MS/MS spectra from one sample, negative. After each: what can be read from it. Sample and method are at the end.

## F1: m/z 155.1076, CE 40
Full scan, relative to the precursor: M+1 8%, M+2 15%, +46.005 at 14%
(84.0214, 2499);(95.0505, 835) "C6H7O-"
(99.0811, 1091) "C6H11O-";(111.0814, 2246) "C7H11O-"
(113.0602, 1334) "C6H9O2-";(115.9205, 2283)
(127.1123, 877) "C8H15O-";(137.0970, 1887) "C9H13O-"
(155.1077, 10000) "precursor"
Which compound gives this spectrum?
Ion C9H15O2-, likely [M-H]- of C9H16O2; structure open. Likely class: Fatty Acyls. Confidence 0.99. RT = 22.1 min.
Ranked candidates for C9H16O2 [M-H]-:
4-Hydroxynonenal, CCCCCC(O)C=CC=O (35%)
none of these (65%)

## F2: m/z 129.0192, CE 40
(57.0342, 6037) "C3H5O-";(58.9934, 4384)
(59.0134, 5360) "C2H3O2-";(62.0497, 3502)
(64.9950, 4056);(68.9957, 4366)
(85.0293, 10000) "C4H5O2-";(111.0453, 4703)
What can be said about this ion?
The ion is C5H5O4-. Confidence 1.00. RT = 22.1 min

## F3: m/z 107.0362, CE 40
(64.0065, 1726) "C3N2-•";(65.0144, 10000) "C3HN2-"
(90.9234, 3282);(99.9258, 1939)
(107.0373, 8733) "precursor"
Best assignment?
Ion C4H3N4-, likely [M-H]- of C4H4N4; structure open. Confidence 0.98. RT = 22.1 min

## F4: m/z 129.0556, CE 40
(58.9933, 4756);(59.0136, 5439) "C2H3O2-"
(68.9955, 5741);(85.0293, 10000) "C4H5O2-"
(85.0659, 6442) "C5H9O-";(129.0559, 7895) "precursor"
Annotation?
The ion is C6H9O3-. Confidence 1.00. RT = 22.2 min

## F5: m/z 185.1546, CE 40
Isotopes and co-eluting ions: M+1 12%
(59.0135, 192) "C2H3O2-";(64.0292, 168)
(97.0654, 235) "C6H9O-";(113.0603, 193) "C6H9O2-"
(123.0812, 346) "C8H11O-";(135.9458, 399)
(141.0667, 382);(141.0921, 739) "C8H13O2-"
(185.1546, 10000) "precursor"
Best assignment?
Ion C11H21O2-, likely [M-H]- of C11H22O2; structure open. Likely class: Fatty Acyls. Confidence 0.98. RT = 22.2 min

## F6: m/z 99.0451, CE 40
(55.0188, 1477) "C3H3O-";(57.0344, 10000) "C3H5O-"
(58.0295, 1677);(86.9560, 1390)
(99.0452, 8584) "precursor"
Identity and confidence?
Ion C5H7O2-, likely [M-H]- of C5H8O2; structure open. Confidence 0.93. RT = 22.2 min.
Ranked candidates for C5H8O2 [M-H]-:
CCC(=O)C(C)=O (30%)
Acetylacetone, CC(=O)CC(C)=O (5%)
none of these (65%)

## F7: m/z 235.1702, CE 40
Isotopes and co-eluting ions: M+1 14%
(99.9256, 238);(156.8944, 249)
(177.0920, 528) "C11H13O2-";(178.0999, 383)
(190.8488, 1481);(205.1237, 942) "C13H17O2-"
(208.8595, 459);(220.1469, 10000) "C14H20O2-•"
(235.1702, 1526) "precursor"
What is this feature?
Ion C15H23O2-, likely [M-H]- of C15H24O2; structure open. Likely class: Phenols. Confidence 1.00. RT = 22.2 min.
Ranked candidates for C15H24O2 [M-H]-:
2,6-di-tert-butyl-4-methoxyphenol, COc1cc(C(C)(C)C)c(O)c(C(C)(C)C)c1 (31%)
2,5-Di-tert-butyl-4-methoxyphenol, COc1cc(C(C)(C)C)c(O)cc1C(C)(C)C (16%)
none of these (53%)

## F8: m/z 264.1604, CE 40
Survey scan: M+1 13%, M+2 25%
(51.0116, 352);(70.9484, 389)
(79.9487, 411);(153.0064, 344)
(178.0508, 6265) "C9H8NO3-";(179.0589, 660) "C9H9NO3-•"
(192.0664, 658) "C10H10NO3-";(212.8506, 378)
(264.1606, 10000) "precursor"
What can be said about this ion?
Ion C15H22NO3-, likely [M-H]- of C15H23NO3; structure open. Confidence 0.97. RT = 22.2 min

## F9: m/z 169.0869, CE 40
(57.0343, 437) "C3H5O-";(66.0348, 473)
(71.0137, 444) "C3H3O2-";(79.9182, 221)
(125.0971, 10000) "C8H13O-";(151.1122, 286)
What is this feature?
Ion C9H13O3-, likely [M-H]- of C9H14O3; structure open. Confidence 0.97. RT = 22.2 min.
Ranked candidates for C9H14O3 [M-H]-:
CC(=O)C1CC(C(=O)O)C1(C)C (7%)
2,2-dimethyl-4-oxocyclohexane-1-carboxylic acid, CC1(C)CC(=O)CCC1C(=O)O (7%)
3,3-dimethyl-4-oxocyclohexane-1-carboxylic acid, CC1(C)CC(C(=O)O)CCC1=O (5%)
2,2-dimethyl-5-oxocyclohexane-1-carboxylic acid, CC1(C)CCC(=O)CC1C(=O)O (4%)
1-methyl-2-oxabicyclo[2.2.2]octane-3-carboxylic acid, CC12CCC(CC1)C(C(=O)O)O2 (3%)
none of these (74%)

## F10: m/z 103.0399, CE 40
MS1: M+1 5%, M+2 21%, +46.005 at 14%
(57.0344, 10000) "C3H5O-";(59.0136, 3142) "C2H3O2-"
(71.0502, 3984);(103.0403, 9902) "precursor"
Identity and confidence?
The ion is C4H7O3-. Confidence 1.00. RT = 22.2 min

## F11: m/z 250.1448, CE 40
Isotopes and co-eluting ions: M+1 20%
(117.0238, 127);(153.0063, 138)
(166.0534, 163);(178.0508, 1023) "C9H8NO3-"
(179.0583, 385) "C9H9NO3-•";(205.1228, 201) "C13H17O2-"
(218.1183, 221) "C13H16NO2-";(234.1132, 208) "C13H16NO3-"
(250.1450, 10000) "precursor"
Annotation?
Ion C14H20NO3-, likely [M-H]- of C14H21NO3; structure open. Confidence 0.88. RT = 22.2 min

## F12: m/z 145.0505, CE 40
(64.0347, 1604);(71.0502, 2461) "C4H7O-"
(83.0499, 5664) "C5H7O-";(99.0814, 3967)
(100.9257, 1837);(101.0607, 10000) "C5H9O2-"
(118.0409, 2952);(124.0728, 1824)
(145.0511, 5234) "precursor"
Which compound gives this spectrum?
The ion is C6H9O4-. Likely class: Fatty Acyls. Confidence 1.00. RT = 22.3 min

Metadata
Instrument: Thermo Q Exactive HF-X Orbitrap
Preparation in this study: Tissue (10 mg) extracted in 80% methanol with heavy-labelled internal standards; HILIC ZIC-pHILIC pH 9; Q Exactive HF-X, positive/negative polarity switching, full MS; pooled QC injected regularly.
Study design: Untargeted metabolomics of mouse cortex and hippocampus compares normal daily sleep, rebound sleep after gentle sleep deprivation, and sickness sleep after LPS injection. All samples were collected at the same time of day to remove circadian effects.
Method: data-dependent MS/MS, negative mode
Run type: pooled QC
Sample: material: Brain; chromatography: HILIC; SeQuant ZIC- pHILIC (150 x 2.1mm,5um)
Dataset: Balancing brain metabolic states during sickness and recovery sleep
